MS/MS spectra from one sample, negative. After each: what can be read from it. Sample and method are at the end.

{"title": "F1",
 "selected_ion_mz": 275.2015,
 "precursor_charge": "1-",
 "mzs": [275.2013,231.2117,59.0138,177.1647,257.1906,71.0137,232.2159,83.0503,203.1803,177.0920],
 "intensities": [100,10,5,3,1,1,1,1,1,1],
 "label": ["C18H27O2- (precursor)","C17H27- (CO2 lost)","C2H3O2-","C13H21- (C5H6O2 lost)","","C3H3O2-","","C5H7O- (C13H20O lost)","C15H23- (C3H4O2 lost)","C11H13O2- (C7H14 lost)"]}
Result: Ion formula C18H27O2-; adduct and structure open. Likely class: Fatty Acyls. CE 27.5.

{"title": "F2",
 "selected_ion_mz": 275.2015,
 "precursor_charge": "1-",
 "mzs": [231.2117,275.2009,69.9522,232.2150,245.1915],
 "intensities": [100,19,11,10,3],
 "label": ["C17H27- (CO2 lost)","C18H27O2- (precursor)","","",""]}
Result: Ion formula C18H27O2-; adduct and structure open. Likely class: Fatty Acyls. CE 27.5.

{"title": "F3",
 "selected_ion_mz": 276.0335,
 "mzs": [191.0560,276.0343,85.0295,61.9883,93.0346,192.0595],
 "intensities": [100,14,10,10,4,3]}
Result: Unassigned. CE 27.5.

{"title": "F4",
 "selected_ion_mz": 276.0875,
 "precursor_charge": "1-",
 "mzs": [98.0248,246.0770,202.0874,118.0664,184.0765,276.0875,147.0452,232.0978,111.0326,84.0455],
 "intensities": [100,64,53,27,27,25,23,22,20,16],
 "label": ["C4H4NO2- (C10H10O3 lost)","C13H12NO4- (CH2O lost)","C12H12NO2- (C2H2O3 lost)","C8H8N- (C6H6O5 lost)","C12H10NO- (C2H4O4 lost)","C14H14NO5- (precursor)","C9H7O2- (C5H7NO3 lost)","C13H14NO3- (CO2 lost)","C5H5NO2-•","C4H6NO- (C10H8O4 lost)"]}
Result: Likely formula C14H15NO5 ([M-H]-, ion C14H14NO5-). CE 27.5.
Structure candidates for C14H15NO5 [M-H]-, most likely first: O=C(O)C1CC(=O)N(C(Cc2ccccc2)C(=O)O)C1 (0.14) | O=C1CC(C(=O)NC(Cc2ccccc2)C(=O)O)CO1 (in silico) (0.13) | not listed (0.73)

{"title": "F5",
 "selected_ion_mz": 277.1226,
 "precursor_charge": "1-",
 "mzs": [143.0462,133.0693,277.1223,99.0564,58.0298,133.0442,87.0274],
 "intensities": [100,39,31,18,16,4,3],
 "label": ["C5H7N2O3- (C6H14OS lost)","C6H13OS- (C5H8N2O3 lost)","C11H21N2O4S- (precursor)","C4H7N2O- (C7H14O3S lost)","C2H4NO-","",""]}
Result: Ion formula C11H21N2O4S-; adduct and structure open. CE 27.5.

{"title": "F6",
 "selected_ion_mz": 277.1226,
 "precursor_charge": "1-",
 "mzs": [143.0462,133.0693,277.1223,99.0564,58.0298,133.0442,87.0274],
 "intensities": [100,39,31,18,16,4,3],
 "label": ["C5H7N2O3- (C6H14OS lost)","C6H13OS- (C5H8N2O3 lost)","C11H21N2O4S- (precursor)","C4H7N2O- (C7H14O3S lost)","C2H4NO-","",""]}
Result: Ion formula C11H21N2O4S-; adduct and structure open. CE 27.5.

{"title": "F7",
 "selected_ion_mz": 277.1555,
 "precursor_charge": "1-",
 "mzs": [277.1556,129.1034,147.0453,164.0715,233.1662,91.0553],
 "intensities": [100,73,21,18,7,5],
 "label": ["C15H21N2O3- (precursor)","C6H13N2O- (C9H8O2 lost)","C9H7O2- (C6H14N2O lost)","C9H10NO2- (C6H11NO lost)","C14H21N2O- (CO2 lost)","C7H7- (C8H14N2O3 lost)"]}
Result: Ion formula C15H21N2O3-; adduct and structure open. Likely class: Carboxylic acids and derivatives. CE 27.5.

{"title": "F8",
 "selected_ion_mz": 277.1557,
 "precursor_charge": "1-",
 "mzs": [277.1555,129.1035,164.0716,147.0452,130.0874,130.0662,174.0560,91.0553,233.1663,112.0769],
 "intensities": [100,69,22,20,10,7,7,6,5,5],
 "label": ["C15H21N2O3- (precursor)","C6H13N2O- (C9H8O2 lost)","C9H10NO2- (C6H11NO lost)","C9H7O2- (C6H14N2O lost)","C6H12NO2- (C9H9NO lost)","C9H8N- (C6H13NO3 lost)","C10H8NO2- (C5H13NO lost)","C7H7- (C8H14N2O3 lost)","C14H21N2O- (CO2 lost)","C6H10NO- (C9H11NO2 lost)"]}
Result: Ion formula C15H21N2O3-; adduct and structure open. Likely class: Carboxylic acids and derivatives. CE 27.5.

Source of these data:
Organism listed for the study: Lycium chinense
Instrument: Q Exactive
Data set: Reference metabolome of Lycium chinense, several tissues, redundant spectra removed
